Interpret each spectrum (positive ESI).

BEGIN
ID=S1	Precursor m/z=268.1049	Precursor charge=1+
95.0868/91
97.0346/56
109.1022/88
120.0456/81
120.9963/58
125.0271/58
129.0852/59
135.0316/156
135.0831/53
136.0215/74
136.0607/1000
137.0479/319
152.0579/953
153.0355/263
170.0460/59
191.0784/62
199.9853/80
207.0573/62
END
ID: Ion formula C10H14N5O4+; adduct and structure open. Confidence 0.92. Retention time: 0.4 min.
Chance of each structure for C10H13N5O4 [M+H]+: 2'-Deoxyguanosine, N=c1nc(O)c2ncn(C3CC(O)C(CO)O3)c2[nH]1 (0.13); Adenosine, Nc1ncnc2c1ncn2C1OC(CO)C(O)C1O (0.07); Nc1nc(=O)c2ncn(C3OC(CO)CC3O)c2[nH]1 (0.05); Oxetanocin G, N=c1nc(O)c2ncn(C3OC(CO)C3CO)c2[nH]1 (0.03); none of these (0.72)
Peaks: 135.0316 C7H5NO2+•; 136.0607 C5H6N5+; 152.0579 C7H8N2O2+•

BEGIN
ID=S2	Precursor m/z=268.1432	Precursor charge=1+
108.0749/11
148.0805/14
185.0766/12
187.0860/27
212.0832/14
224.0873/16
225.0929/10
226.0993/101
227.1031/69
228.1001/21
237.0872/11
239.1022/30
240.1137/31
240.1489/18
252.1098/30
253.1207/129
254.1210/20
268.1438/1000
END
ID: Ion C16H18N3O+, likely [M+H]+ of C16H17N3O; structure open. Confidence 0.90. Retention time: 2.6 min.
Peaks: 187.0860 C11H11N2O+; 227.1031 C13H13N3O+•; 240.1137 C14H14N3O+; 240.1489 C15H18N3+; 253.1207 C15H15N3O+•; 268.1438 C16H18N3O+ (precursor)

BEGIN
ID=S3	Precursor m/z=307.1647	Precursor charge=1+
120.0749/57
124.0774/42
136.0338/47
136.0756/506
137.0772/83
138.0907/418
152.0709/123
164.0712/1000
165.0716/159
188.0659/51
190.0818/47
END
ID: Ion formula C16H23N2O4+; adduct and structure open. Confidence 0.99. Retention time: 3.3 min.
Peaks: 136.0756 C8H10NO+; 138.0907 C8H12NO+; 152.0709 C8H10NO2+; 164.0712 C9H10NO2+

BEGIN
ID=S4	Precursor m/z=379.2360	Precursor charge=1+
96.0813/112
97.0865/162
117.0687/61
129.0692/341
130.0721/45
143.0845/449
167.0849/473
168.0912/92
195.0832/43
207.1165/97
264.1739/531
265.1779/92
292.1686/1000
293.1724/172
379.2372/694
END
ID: C24H30N2O2, seen as [M+H]+. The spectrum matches doxapram, CCN1CC(CCN2CCOCC2)C(c2ccccc2)(c2ccccc2)C1=O (MSI level 2). Retention time: 3.4 min.
Peaks: 96.0813 C6H10N+; 117.0687 C9H9+; 129.0692 C10H9+; 143.0845 C11H11+; 167.0849 C13H11+; 207.1165 C16H15+; 264.1739 C19H22N+; 292.1686 C20H22NO+ from *CCC1CN(CC)C(=O)C1(c1ccccc1)c1ccccc1; 379.2372 C24H31N2O2+ (precursor)

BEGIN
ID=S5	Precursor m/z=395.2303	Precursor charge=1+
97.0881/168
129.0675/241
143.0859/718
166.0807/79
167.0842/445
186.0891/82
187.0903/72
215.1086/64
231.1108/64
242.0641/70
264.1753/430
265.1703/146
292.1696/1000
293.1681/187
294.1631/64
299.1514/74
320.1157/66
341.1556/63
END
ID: Ion formula C24H31N2O3+; adduct and structure open. Confidence 0.98. Retention time: 3.6 min.
Peaks: 143.0859 C11H11+; 167.0842 C13H11+; 231.1108 C13H15N2O2+; 264.1753 C19H22N+; 265.1703 C18H21N2+; 292.1696 C20H22NO+; 299.1514 C21H19N2+

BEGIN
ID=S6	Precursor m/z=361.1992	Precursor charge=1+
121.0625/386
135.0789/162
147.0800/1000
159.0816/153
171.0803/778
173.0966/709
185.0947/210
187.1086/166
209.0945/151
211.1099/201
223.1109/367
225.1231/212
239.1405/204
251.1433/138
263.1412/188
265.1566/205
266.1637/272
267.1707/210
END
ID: Tentative: prednisolone (C21H28O5, [M+H]+), CC12C=CC(=O)C=C1CCC1C2C(O)CC2(C)C1CCC2(O)C(=O)CO, or a close isomer. The spectrum does not separate it from Aldosterone (CC12CCC(=O)C=C1CCC1C2C(O)CC2(C=O)C(C(=O)CO)CCC12). Retention time: 4.0 min.
Peaks: 135.0789 C9H11O+; 147.0800 C10H11O+; 171.0803 C12H11O+; 173.0966 C12H13O+; 185.0947 C13H13O+; 211.1099 C15H15O+; 239.1405 C17H19O+; 251.1433 C18H19O+; 263.1412 C19H19O+; 265.1566 C19H21O+; 266.1637 C19H22O+•

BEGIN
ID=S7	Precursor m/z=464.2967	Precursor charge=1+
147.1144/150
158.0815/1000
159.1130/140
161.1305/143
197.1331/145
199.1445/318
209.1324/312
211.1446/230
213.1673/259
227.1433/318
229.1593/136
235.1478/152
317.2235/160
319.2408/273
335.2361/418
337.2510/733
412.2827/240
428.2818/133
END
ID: Level 3: related to the [M+H-H2O]+ ion of glycocholic acid, CC(CCC(=O)NCC(=O)O)C1CCC2C3C(O)CC4CC(O)CCC4(C)C3CC(O)C12C, with +O (+15.9949 Da). Ion formula C26H42NO6+. The scaffold is a hypothesis. Retention time: 4.4 min.
Peaks: 158.0815 C7H12NO3+; 197.1331 C15H17+; 209.1324 C16H17+; 227.1433 C16H19O+; 229.1593 C16H21O+; 319.2408 C24H31+; 335.2361 C24H31O+; 337.2510 C24H33O+

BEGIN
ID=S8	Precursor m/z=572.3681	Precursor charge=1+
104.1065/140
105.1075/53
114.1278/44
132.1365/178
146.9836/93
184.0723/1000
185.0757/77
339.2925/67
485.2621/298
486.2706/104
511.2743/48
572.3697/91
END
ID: Ion formula C28H56NNaO7P+; adduct and structure open. Another ion of the same compound would help confirm this. Confidence 0.95. Retention time: 6.2 min.
Peaks: 104.1065 C5H14NO+; 114.1278 C7H16N+; 132.1365 C7H18NO+; 146.9836 C4H4O4P+; 485.2621 C23H43NaO7P+; 572.3697 C28H56NNaO7P+ (precursor)

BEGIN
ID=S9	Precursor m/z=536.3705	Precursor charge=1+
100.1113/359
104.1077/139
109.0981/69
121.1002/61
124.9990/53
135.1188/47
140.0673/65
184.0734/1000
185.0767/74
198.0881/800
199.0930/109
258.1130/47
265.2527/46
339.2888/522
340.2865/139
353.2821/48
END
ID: Fragments are those of a lysophosphatidylcholine. Mass fits LPC 19:1, C27H54NO7P, as [M+H]+. Retention time: 6.3 min.
Peaks: 100.1113 C6H14N+; 104.1077 C5H14NO+; 121.1002 C9H13+; 124.9990 C2H6O4P+; 184.0734 C5H15NO4P+; 198.0881 C6H17NO4P+; 265.2527 C18H33O+; 339.2888 C21H39O3+

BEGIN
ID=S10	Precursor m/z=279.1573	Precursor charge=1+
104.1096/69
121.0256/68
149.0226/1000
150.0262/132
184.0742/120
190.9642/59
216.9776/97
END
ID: Ion C16H23O4+, likely [M+H]+ of C16H22O4; structure open. Confidence 0.90. Retention time: 6.4 min.
Chance of each structure for C16H22O4 [M+H]+: Dibutyl phthalate, CCCCOC(=O)c1ccccc1C(=O)OCCCC (0.38); Diisobutyl phthalate, CC(C)COC(=O)c1ccccc1C(=O)OCC(C)C (0.07); none of these (0.55)
Peaks: 149.0226 C8H5O3+

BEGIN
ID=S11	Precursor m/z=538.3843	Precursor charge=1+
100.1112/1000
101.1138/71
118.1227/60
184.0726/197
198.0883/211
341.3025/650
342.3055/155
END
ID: Ion C27H57NO7P+, likely [M+H]+ of C27H56NO7P; structure open. Confidence 0.94. Retention time: 6.7 min.
Peaks: 100.1112 C6H14N+; 118.1227 C6H16NO+; 184.0726 C5H15NO4P+; 198.0883 C6H17NO4P+; 341.3025 C21H41O3+

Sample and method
Source given for the study: animalia
Mass spectrometer: maXis
Preparation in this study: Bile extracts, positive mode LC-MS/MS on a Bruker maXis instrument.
Method: positive mode LC-MS/MS, maXis
Material: bile
Title: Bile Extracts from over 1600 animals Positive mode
Keywords: Bile Acids, Animals, Bile Salts
Accession: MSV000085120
